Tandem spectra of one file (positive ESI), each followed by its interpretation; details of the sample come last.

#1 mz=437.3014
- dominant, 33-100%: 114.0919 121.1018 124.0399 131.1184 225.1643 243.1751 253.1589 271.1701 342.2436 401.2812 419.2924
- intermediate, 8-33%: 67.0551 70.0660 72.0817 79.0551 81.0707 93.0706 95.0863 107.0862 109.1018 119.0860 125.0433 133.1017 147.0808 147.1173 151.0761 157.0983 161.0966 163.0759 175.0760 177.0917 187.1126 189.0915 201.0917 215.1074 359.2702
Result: Likely formula C24H40N2O5 ([M+H]+, ion C24H41N2O5+). RT = 705 s.
Annotated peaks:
419.2924: C24H39N2O4+ loss of H2O
401.2812: C24H37N2O3+ loss of 2 H2O
359.2702: C22H35N2O2+ loss of C2H6O3
342.2436: C22H32NO2+ loss of C2H9NO3
243.1751: C17H23O+ loss of C7H18N2O4
225.1643: C17H21+
215.1074: C14H15O2+
201.0917: C13H13O2+
189.0915: C12H13O2+
187.1126: C13H15O+
177.0917: C11H13O2+
175.0760: C11H11O2+
163.0759: C10H11O2+
161.0966: C11H13O+
157.0983: C7H13N2O2+
151.0761: C9H11O2+
147.1173: C11H15+
147.0808: C10H11O+
133.1017: C10H13+
131.1184: C6H15N2O+
124.0399: C6H6NO2+
121.1018: C9H13+
119.0860: C9H11+
114.0919: C6H12NO+
109.1018: C8H13+
107.0862: C8H11+
95.0863: C7H11+
93.0706: C7H9+
81.0707: C6H9+
79.0551: C6H7+
72.0817: C4H10N+
70.0660: C4H8N+
67.0551: C5H7+

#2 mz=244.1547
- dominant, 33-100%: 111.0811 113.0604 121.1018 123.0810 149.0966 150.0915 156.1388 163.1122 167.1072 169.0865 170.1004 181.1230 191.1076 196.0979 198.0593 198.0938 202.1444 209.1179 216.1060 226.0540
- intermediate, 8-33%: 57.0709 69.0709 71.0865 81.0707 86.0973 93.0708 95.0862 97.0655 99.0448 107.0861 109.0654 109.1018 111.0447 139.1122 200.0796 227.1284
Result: Ion formula C12H22NO4+; adduct and structure open. RT = 705 s.
Annotated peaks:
227.1284: C12H19O4+ loss of NH3
209.1179: C12H17O3+ loss of H2O + NH3
202.1444: C10H20NO3+ loss of C2H2O
196.0979: C10H14NO3+ loss of C2H8O
191.1076: C12H15O2+ loss of 2 H2O + NH3
181.1230: C11H17O2+ loss of CH5NO2
169.0865: C9H13O3+ loss of C3H9NO
167.1072: C10H15O2+ loss of C2H7NO2
163.1122: C11H15O+ loss of CH7NO3
156.1388: C9H18NO+ loss of C3H4O3
150.0915: C9H12NO+ loss of C3H10O3
149.0966: C10H13O+ loss of C2H9NO3
139.1122: C9H15O+ loss of C3H7NO3
123.0810: C8H11O+ loss of C4H11NO3
121.1018: C9H13+ loss of C3H9NO4
113.0604: C6H9O2+ loss of C6H13NO2
111.0811: C7H11O+ loss of C5H11NO3
111.0447: C6H7O2+ loss of C6H15NO2
109.1018: C8H13+ loss of C4H9NO4
109.0654: C7H9O+ loss of C5H13NO3
107.0861: C8H11+ loss of C4H11NO4
99.0448: C5H7O2+ loss of C7H15NO2
97.0655: C6H9O+ loss of C6H13NO3
95.0862: C7H11+ loss of C5H11NO4
93.0708: C7H9+ loss of C5H13NO4
81.0707: C6H9+ loss of C6H13NO4
71.0865: C5H11+ loss of C7H11NO4
69.0709: C5H9+ loss of C7H13NO4
57.0709: C4H9+ loss of C8H13NO4

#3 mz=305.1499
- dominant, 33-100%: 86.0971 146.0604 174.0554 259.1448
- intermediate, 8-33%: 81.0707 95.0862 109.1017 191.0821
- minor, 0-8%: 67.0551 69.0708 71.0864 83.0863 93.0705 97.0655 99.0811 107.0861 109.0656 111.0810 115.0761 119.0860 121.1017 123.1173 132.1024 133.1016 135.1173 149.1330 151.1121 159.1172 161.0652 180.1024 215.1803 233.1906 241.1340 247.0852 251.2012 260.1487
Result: Likely formula C16H20N2O4 ([M+H]+, ion C16H21N2O4+). Likely class: Carboxylic acids and derivatives. RT = 702 s.
Annotated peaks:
259.1448: C15H19N2O2+ loss of CH2O2
241.1340: C15H17N2O+ loss of CH2O2 + H2O
191.0821: C10H11N2O2+ loss of C6H10O2
180.1024: C10H14NO2+ loss of C6H7NO2
174.0554: C10H8NO2+ loss of C6H13NO2
146.0604: C9H8NO+ loss of C7H13NO3
135.1173: C10H15+ loss of C6H6N2O4
133.1016: C10H13+ loss of C6H8N2O4
123.1173: C9H15+ loss of C7H6N2O4
121.1017: C9H13+ loss of C7H8N2O4
109.1017: C8H13+ loss of C8H8N2O4
107.0861: C8H11+ loss of C8H10N2O4
99.0811: C6H11O+
95.0862: C7H11+
93.0705: C7H9+
86.0971: C5H12N+
81.0707: C6H9+
69.0708: C5H9+
67.0551: C5H7+
Ranked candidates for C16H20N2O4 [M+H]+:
CCC(C)C(NC(=O)CC1C(=O)Nc2ccccc21)C(=O)O (in silico) 0.12
none of these 0.88

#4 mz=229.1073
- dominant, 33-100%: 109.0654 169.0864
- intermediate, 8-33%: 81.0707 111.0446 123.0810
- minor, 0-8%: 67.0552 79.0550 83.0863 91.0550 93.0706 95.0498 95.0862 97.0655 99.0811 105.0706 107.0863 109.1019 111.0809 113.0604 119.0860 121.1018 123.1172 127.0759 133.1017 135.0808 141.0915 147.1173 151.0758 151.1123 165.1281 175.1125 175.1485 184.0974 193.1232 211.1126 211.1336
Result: Likely formula C11H16O5 ([M+H]+, ion C11H17O5+). RT = 704 s.
Annotated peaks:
169.0864: C9H13O3+ loss of C2H4O2
141.0915: C8H13O2+ loss of C3H4O3
127.0759: C7H11O2+ loss of C4H6O3
123.0810: C8H11O+ loss of C3H6O4
111.0446: C6H7O2+ loss of C5H10O3
109.0654: C7H9O+ loss of C4H8O4
95.0862: C7H11+ loss of C4H6O5
81.0707: C6H9+ loss of C5H8O5

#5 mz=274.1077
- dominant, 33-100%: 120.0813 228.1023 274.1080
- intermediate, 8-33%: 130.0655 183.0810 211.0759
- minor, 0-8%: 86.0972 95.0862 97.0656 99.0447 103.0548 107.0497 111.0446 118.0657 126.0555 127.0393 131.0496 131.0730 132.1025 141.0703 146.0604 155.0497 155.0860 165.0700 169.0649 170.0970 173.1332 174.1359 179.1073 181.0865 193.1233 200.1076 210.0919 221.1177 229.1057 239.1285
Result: Likely formula C15H15NO4 ([M+H]+, ion C15H16NO4+). Likely class: Carboxylic acids and derivatives. RT = 702 s.
Annotated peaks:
274.1080: C15H16NO4+ precursor
228.1023: C14H14NO2+ loss of CH2O2
211.0759: C14H11O2+ loss of CH5NO2
200.1076: C13H14NO+ loss of C2H2O3
183.0810: C13H11O+ loss of C2H5NO3
141.0703: C11H9+ loss of C4H7NO4
130.0655: C9H8N+ loss of C6H8O4
126.0555: C6H8NO2+ loss of C9H8O2
120.0813: C8H10N+ loss of C7H6O4
118.0657: C8H8N+ loss of C7H8O4
107.0497: C7H7O+ loss of C8H9NO3

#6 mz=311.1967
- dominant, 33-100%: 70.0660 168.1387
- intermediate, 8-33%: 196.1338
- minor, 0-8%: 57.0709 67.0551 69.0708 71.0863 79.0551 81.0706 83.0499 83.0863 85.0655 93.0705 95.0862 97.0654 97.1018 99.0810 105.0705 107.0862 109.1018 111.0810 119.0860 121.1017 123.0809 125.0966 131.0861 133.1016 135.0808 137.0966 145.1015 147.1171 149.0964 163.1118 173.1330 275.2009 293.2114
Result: Likely formula C16H26N2O4 ([M+H]+, ion C16H27N2O4+). Likely class: Carboxylic acids and derivatives. RT = 701 s.
Annotated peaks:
196.1338: C11H18NO2+ loss of C5H9NO2
168.1387: C10H18NO+ loss of C6H9NO3
99.0810: C6H11O+
81.0706: C6H9+
70.0660: C4H8N+
Ranked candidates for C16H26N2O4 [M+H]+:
CCCCCC(=O)N1CCCC1C(=O)N1CCCC1C(=O)O (in silico) 0.16
none of these 0.84

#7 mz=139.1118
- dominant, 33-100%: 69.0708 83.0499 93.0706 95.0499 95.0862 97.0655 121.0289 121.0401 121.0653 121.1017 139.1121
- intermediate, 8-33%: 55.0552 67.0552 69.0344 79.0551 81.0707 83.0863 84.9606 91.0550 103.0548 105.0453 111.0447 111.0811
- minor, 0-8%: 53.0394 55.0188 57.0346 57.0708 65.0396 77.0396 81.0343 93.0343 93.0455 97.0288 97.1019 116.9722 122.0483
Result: Ion formula C9H15O+; adduct and structure open. RT = 705 s.
Annotated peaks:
139.1121: C9H15O+ precursor
121.1017: C9H13+ loss of H2O
111.0811: C7H11O+ loss of C2H4
97.1019: C7H13+ loss of C2H2O
97.0655: C6H9O+ loss of C3H6
95.0862: C7H11+ loss of C2H4O
95.0499: C6H7O+ loss of C3H8
93.0706: C7H9+ loss of C2H6O
91.0550: C7H7+ loss of C2H8O
83.0863: C6H11+ loss of C3H4O
83.0499: C5H7O+ loss of C4H8
81.0707: C6H9+ loss of C3H6O
81.0343: C5H5O+ loss of C4H10
79.0551: C6H7+ loss of C3H8O
77.0396: C6H5+ loss of C3H10O
69.0708: C5H9+ loss of C4H6O
69.0344: C4H5O+ loss of C5H10
67.0552: C5H7+ loss of C4H8O
65.0396: C5H5+ loss of C4H10O
57.0708: C4H9+ loss of C5H6O
57.0346: C3H5O+ loss of C6H10
55.0552: C4H7+ loss of C5H8O
55.0188: C3H3O+ loss of C6H12
53.0394: C4H5+ loss of C5H10O

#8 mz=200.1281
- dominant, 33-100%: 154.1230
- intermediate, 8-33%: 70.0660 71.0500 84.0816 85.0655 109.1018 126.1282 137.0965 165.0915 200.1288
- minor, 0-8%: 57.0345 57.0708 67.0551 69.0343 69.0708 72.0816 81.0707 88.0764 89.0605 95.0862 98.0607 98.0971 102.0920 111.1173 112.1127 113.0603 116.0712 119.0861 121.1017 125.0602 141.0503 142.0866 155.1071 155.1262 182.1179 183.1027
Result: Ion formula C10H18NO3+; adduct and structure open. RT = 702 s.
Annotated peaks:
200.1288: C10H18NO3+ precursor
165.0915: C10H13O2+ loss of H2O + NH3
155.1071: C9H15O2+ loss of CH3NO
154.1230: C9H16NO+ loss of CH2O2
137.0965: C9H13O+ loss of CH5NO2
126.1282: C8H16N+ loss of C2H2O3
109.1018: C8H13+ loss of C2H5NO3
98.0607: C5H8NO+ loss of C5H10O2
95.0862: C7H11+ loss of C3H7NO3
85.0655: C5H9O+ loss of C5H9NO2
84.0816: C5H10N+ loss of C5H8O3
71.0500: C4H7O+ loss of C6H11NO2
70.0660: C4H8N+ loss of C6H10O3

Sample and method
Sample origin: Mus musculus
MS platform: Q-Exactive
Preparation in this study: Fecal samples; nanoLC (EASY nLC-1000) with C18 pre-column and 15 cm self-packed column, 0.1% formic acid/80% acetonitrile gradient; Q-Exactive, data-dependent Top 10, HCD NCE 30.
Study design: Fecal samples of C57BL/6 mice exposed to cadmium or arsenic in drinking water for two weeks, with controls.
This injection: strain: C57BL/6; time: 2 weeks exposure; medium: drinking water; material: feces; method: nanoLC Q-Exactive positive DDA
Project: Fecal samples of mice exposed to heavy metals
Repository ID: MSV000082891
